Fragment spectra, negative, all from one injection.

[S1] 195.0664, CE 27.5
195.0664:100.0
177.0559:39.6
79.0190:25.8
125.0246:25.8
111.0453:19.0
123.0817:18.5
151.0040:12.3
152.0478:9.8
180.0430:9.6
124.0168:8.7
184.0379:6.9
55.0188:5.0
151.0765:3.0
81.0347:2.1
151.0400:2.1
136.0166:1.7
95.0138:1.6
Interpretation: Ion formula C10H11O4-; adduct and structure open. Confidence 1.00.
Assigned peaks: 55.0188: C3H3O- | 79.0190: C5H3O- | 81.0347: C5H5O- | 95.0138: C5H3O2- | 111.0453: C6H7O2- (C4H4O2 lost) | 123.0817: C8H11O- (C2O3 lost) | 124.0168: C6H4O3-• | 125.0246: C6H5O3- (C4H6O lost) | 151.0400: C8H7O3- (C2H4O lost) | 151.0765: C9H11O2- (CO2 lost) | 152.0478: C8H8O3-• | 177.0559: C10H9O3- (H2O lost) | 180.0430: C9H8O4-• | 195.0664: C10H11O4- (precursor)

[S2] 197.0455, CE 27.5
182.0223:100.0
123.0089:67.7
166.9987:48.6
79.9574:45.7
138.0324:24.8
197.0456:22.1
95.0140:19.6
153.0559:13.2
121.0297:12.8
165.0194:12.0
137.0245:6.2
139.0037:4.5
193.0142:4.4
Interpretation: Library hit: Syringic acid; C9H10O5; [M-H]-; COc1cc(C(=O)O)cc(OC)c1O. Class: Benzenoids > Benzene and substituted derivatives.
Assigned peaks: 95.0140: C5H3O2- | 121.0297: C7H5O2- (C2H4O3 lost) | 137.0245: C7H5O3- (C2H4O2 lost) | 138.0324: C7H6O3-• | 153.0559: C8H9O3- (CO2 lost) | 182.0223: C8H6O5-• | 197.0456: C9H9O5- (precursor)

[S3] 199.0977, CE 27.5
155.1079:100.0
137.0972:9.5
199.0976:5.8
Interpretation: Ion C10H15O4-, likely [M-H]- of C10H16O4; structure open. Confidence 1.00.
Assigned peaks: 137.0972: C9H13O- (CH2O3 lost) | 155.1079: C9H15O2- (CO2 lost) | 199.0976: C10H15O4- (precursor)
Possible structures for C10H16O4 [M-H]- (probability): 2,7-dimethyloct-4-enedioic acid, CC(CC=CCC(C)C(=O)O)C(=O)O, p=0.11 | 2,6R-Dimethyl-2E-octen-1,8-dioic acid, CC(=CCCC(C)CC(=O)O)C(=O)O, p=0.07 | none of these, p=0.82

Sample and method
Species named by the depositors: Callistemon rigidus
Acquired on: Q Exactive
Study: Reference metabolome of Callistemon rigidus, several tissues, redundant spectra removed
